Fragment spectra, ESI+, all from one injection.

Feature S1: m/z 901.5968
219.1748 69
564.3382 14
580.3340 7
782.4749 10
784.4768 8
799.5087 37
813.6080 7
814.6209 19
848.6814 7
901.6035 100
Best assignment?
No annotation. RT 428 s.

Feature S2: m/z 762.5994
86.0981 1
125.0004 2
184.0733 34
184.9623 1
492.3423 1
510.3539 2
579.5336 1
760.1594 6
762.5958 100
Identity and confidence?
PC 34:0, C42H84NO8P, [M+H]+; phosphatidylcholine by its class-specific fragments. Only the total of carbons and double bonds is known. RT 434 s.
Assigned peaks: m/z 125.0004 C2H6O4P+ | m/z 184.0733 C5H15NO4P+ | m/z 510.3539 C25H53NO7P+ | m/z 762.5958 C42H85NO8P+ (precursor)

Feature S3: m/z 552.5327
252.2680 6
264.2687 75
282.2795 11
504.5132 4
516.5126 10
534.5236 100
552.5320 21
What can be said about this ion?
Cer 18:1;O2/17:0, C35H69NO3, [M+H]+; ceramide by its class-specific fragments. Double-bond positions are not determined. RT 438 s.
Assigned peaks: m/z 252.2680 C17H34N+ | m/z 264.2687 C18H34N+ | m/z 282.2795 C18H36NO+ | m/z 516.5126 C35H66NO+ (2 H2O lost) | m/z 534.5236 C35H68NO2+ (H2O lost) | m/z 552.5320 C35H70NO3+ (precursor)

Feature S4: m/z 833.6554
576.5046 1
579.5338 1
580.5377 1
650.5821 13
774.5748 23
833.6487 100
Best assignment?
Lipid SM 42:3;O2 (C47H91N2O6P, [M+Na]+); chains and positions are not fixed. RT 439 s.
Assigned peaks: m/z 774.5748 C44H82NNaO6P+ (C3H9N lost) | m/z 833.6487 C47H91N2NaO6P+ (precursor)

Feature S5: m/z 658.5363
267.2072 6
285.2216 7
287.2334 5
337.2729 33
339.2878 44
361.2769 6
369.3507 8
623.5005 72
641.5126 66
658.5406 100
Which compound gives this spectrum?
Lipid: DG 38:6 (C41H68O5, [M+NH4]+). Sum composition; the individual chains are not resolved. RT 441 s.
Assigned peaks: m/z 285.2216 C20H29O+ | m/z 337.2729 C21H37O3+ | m/z 369.3507 C27H45+ | m/z 641.5126 C41H69O5+ (NH3 lost) | m/z 658.5406 C41H72NO5+ (precursor)

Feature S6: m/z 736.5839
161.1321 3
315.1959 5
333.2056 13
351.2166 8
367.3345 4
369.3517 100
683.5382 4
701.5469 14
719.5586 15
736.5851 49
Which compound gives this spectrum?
C47H78NO5+; most likely C47H74O5 as [M+NH4]+. No structure assigned. Class: Steroids and steroid derivatives. RT 446 s.
Assigned peaks: m/z 315.1959 C20H27O3+ | m/z 333.2056 C20H29O4+ | m/z 351.2166 C20H31O5+ | m/z 369.3517 C27H45+ | m/z 719.5586 C47H75O5+ (NH3 lost) | m/z 736.5851 C47H78NO5+ (precursor)

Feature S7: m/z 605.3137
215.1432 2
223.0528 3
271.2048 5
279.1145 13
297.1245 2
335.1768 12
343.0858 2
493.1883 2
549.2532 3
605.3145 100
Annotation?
C33H50O6P2, [M+H]+: Bis (2,4-di-tert-butylphenyl) pentaerythritol diphosphite or an isomer (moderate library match). CC(C)(C)c1ccc(OP2OCC3(CO2)COP(Oc2ccc(C(C)(C)C)cc2C(C)(C)C)OC3)c(C(C)(C)C)c1. RT 449 s.
Assigned peaks: m/z 215.1432 C15H19O+ | m/z 223.0528 C11H12O3P+ | m/z 271.2048 C19H27O+ | m/z 279.1145 C15H20O3P+ | m/z 605.3145 C33H51O6P2+ (precursor)

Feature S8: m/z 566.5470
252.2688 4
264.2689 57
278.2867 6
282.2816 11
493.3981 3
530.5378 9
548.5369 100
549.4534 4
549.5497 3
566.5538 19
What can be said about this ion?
Level 3: Cer 18:1;O2/18:0 | C36H71NO3 | [M+H]+. Double-bond positions are not determined. RT 451 s.
Assigned peaks: m/z 264.2689 C18H34N+ | m/z 566.5538 C36H72NO3+ (precursor)

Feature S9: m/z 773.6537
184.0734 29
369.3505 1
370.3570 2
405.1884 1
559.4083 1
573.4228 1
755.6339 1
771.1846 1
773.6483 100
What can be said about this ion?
Level 3: SM 39:1;O2 | C44H89N2O6P | [M+H]+. RT 452 s.
Assigned peaks: m/z 184.0734 C5H15NO4P+ | m/z 773.6483 C44H90N2O6P+ (precursor)

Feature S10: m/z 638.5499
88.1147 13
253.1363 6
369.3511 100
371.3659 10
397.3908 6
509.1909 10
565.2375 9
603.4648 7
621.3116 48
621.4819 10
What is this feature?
C42H72NO3+; most likely C42H68O3 as [M+NH4]+. No structure assigned. Class: Steroids and steroid derivatives. RT 457 s.
Assigned peaks: m/z 369.3511 C27H45+ | m/z 371.3659 C27H47+
Ranked candidates: 0.30 CCCCCc1cc(C)c(CCCCC(=O)OC2CCC3(C)C(=CCC4C3CCC3(C)C(C(C)CCCC(C)C)CCC43)C2)o1 as [M+NH4]+ | 0.30 CCCc1cc(C)c(CCCCCCC(=O)OC2CCC3(C)C(=CCC4C3CCC3(C)C(C(C)CCCC(C)C)CCC43)C2)o1 as [M+NH4]+ | 0.05 C=C(C)C(=O)NCCCCCCCCCCC(=O)OC1CCC2(C)C(=CCC3C2CCC2(C)C(C(C)CCCC(C)C)CCC32)C1 as [M+H]+ | 0.35 not listed

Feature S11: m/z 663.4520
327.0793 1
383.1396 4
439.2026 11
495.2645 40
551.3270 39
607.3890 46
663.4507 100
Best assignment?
Tris(2,4-di-tert-butylphenyl)phosphate, C42H63O4P, [M+H]+, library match (level 2). SMILES CC(C)(C)c1ccc(OP(=O)(Oc2ccc(C(C)(C)C)cc2C(C)(C)C)Oc2ccc(C(C)(C)C)cc2C(C)(C)C)c(C(C)(C)C)c1. Belongs to Organic acids and derivatives / Organic phosphoric acids and derivatives. RT 458 s.
Assigned peaks: m/z 383.1396 C22H24O4P+ | m/z 439.2026 C26H32O4P+ | m/z 495.2645 C30H40O4P+ (C12H24 lost) | m/z 551.3270 C34H48O4P+ (C8H16 lost) | m/z 607.3890 C38H56O4P+ (C4H8 lost) | m/z 663.4507 C42H64O4P+ (precursor)

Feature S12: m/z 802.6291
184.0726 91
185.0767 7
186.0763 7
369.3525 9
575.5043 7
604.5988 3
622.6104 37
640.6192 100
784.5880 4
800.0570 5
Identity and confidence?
Lipid: PC 37:1 (C45H88NO8P, [M+H]+). Sum composition; the individual chains are not resolved. RT 460 s.
Assigned peaks: m/z 184.0726 C5H15NO4P+ | m/z 369.3525 C27H45+ | m/z 575.5043 C37H67O4+

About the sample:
Sample origin: Rattus norvegicus
Feeding state: Fast
Method: reversed phase LC-QTOF
Material: plasma
Treatment: caloric restriction 40%
Time: 52 weeks of diet
Genotype: high capacity runner
Data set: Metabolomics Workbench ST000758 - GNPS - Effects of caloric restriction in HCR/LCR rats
